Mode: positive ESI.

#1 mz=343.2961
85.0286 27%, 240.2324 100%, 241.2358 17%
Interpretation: Tentative: Lauramidopropyl betaine (C19H39N2O3, [M]+), CCCCCCCCCCCC(=O)NCCC[N+](C)(C)CC(=O)O, or a close isomer. Branching and double-bond position are not determined by this spectrum. Belongs to Organic acids and derivatives / Carboxylic acids and derivatives. Elutes at 4.4 min.

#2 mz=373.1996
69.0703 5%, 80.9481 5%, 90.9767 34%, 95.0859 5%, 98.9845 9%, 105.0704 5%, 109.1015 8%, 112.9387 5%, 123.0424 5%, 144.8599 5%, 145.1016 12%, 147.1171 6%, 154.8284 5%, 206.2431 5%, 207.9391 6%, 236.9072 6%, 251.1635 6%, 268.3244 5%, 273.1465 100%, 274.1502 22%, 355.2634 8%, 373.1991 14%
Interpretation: Fragment formulas: 273.1465 C15H22NaO3+, 147.1171 C11H15+, 145.1016 C11H13+, 109.1015 C8H13+, 105.0704 C8H9+, 95.0859 C7H11+. Ion C20H30NaO5+, likely [M+Na]+ of C20H30O5; structure open. Elutes at 4.6 min.

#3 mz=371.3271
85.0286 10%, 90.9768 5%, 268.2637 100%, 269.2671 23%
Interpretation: Peaks explained: 268.2637 C17H34NO+, 85.0286 C4H5O2+. Ion formula C21H43N2O3+; adduct and structure open. Elutes at 4.9 min.

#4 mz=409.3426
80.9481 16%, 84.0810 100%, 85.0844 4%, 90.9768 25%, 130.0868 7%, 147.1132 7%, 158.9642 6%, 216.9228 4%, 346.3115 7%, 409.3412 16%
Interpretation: Peaks explained: 147.1132 C6H15N2O2+, 84.0810 C5H10N+. Lipid FA 18:2 amide of lysine (C24H44N2O3, [M+H]+); chains and positions are not fixed. Elutes at 4.9 min.

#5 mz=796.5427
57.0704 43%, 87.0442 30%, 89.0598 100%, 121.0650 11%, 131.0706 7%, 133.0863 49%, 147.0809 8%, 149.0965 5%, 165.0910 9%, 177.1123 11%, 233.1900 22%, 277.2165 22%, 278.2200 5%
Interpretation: Main product ions: 277.2165 C18H29O2+, 233.1900 C16H25O+, 133.0863 C6H13O3+, 89.0598 C4H9O2+, 87.0442 C4H7O2+, 57.0704 C4H9+. Ion C40H78NO14+, likely [M+NH4]+ of C40H74O14; structure open. Class: Benzene and substituted derivatives. Elutes at 5.4 min.
Chance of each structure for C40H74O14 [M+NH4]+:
- Triton X-100.13, CC(C)(C)CC(C)(C)c1ccc(OCCOCCOCCOCCOCCOCCOCCOCCOCCOCCOCCOCCOCCO)cc1, p=0.48
- CCCCCCCCc1ccc(OCCOCCOCCOCCOCCOCCOCCOCCOCCOCCOCCOCCOCCO)cc1, p=0.15
- none of these, p=0.37

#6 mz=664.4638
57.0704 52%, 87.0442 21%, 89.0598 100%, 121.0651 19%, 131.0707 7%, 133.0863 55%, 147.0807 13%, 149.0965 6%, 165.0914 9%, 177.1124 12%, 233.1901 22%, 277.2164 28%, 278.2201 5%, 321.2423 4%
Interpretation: Fragments: 133.0863 C6H13O3+, 89.0598 C4H9O2+. Level 3: related to the [M+NH4]+ ion of Nonoxynol-9, CCCCCCCCCc1ccc(OCCOCCOCCOCCOCCOCCOCCOCCOCCO)cc1, with +CH2O (+30.0106 Da). Likely C34H62O11, observed as [M+NH4]+. The scaffold is a hypothesis. Elutes at 5.4 min.

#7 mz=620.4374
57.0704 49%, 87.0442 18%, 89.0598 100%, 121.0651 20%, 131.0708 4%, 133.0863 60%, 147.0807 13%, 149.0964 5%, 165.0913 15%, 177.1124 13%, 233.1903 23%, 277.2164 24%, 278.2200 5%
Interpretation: Fragment formulas: 133.0863 C6H13O3+, 89.0598 C4H9O2+. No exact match. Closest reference: Nonoxynol-9, CCCCCCCCCc1ccc(OCCOCCOCCOCCOCCOCCOCCOCCOCCO)cc1 ([M+NH4]+ 634.4525), shifted by -14.0157 (-CH2). So [M+NH4]+ of C32H58O10. Probably one CH2 fewer (demethylated form or lower homolog); the site is not known. Treat the relationship as a lead only. Elutes at 5.4 min.

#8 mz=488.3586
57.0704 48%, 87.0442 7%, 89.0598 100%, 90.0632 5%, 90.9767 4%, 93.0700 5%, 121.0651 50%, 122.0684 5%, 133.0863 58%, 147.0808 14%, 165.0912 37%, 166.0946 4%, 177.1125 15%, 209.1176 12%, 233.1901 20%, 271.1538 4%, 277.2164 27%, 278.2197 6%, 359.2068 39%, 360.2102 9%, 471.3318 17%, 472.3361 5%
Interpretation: Fragment formulas: 121.0651 C8H9O+, 57.0704 C4H9+. Ion formula C26H50NO7+; adduct and structure open. Class: Benzene and substituted derivatives. Elutes at 5.5 min.

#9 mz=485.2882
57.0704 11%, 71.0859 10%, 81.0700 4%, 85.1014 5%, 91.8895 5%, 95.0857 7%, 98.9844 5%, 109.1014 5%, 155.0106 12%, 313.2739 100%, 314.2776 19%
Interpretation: Assigned ions: 313.2739 C19H37O3+, 155.0106 C3H8O5P+, 109.1014 C8H13+. Level 3: C22H45O9P | [M+H]+ | LPG 16:0 or isomer. Compound class: lysophosphatidylglycerol. Elutes at 5.7 min.

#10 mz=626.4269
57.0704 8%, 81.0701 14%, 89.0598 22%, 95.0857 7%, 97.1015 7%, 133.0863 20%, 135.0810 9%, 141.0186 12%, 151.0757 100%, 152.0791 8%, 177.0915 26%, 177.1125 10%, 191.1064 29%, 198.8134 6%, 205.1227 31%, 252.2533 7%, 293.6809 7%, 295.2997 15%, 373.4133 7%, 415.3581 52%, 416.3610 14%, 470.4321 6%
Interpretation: Fragment formulas: 415.3581 C28H47O2+, 205.1227 C13H17O2+, 191.1064 C12H15O2+, 151.0757 C9H11O2+. Ion C34H60NO9+, likely [M+NH4]+ of C34H56O9; structure open. Class: Prenol lipids. Elutes at 6.5 min.

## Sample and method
Species: Homo sapiens
MS platform: Q Exactive
Study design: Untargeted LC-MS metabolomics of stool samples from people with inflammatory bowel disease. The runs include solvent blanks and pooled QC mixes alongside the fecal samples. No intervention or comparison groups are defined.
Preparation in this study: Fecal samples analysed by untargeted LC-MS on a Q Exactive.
Clinical group: inflammatory bowel disease
Material: feces
Dataset: IBD Stool Samples Metabolomics
Tags: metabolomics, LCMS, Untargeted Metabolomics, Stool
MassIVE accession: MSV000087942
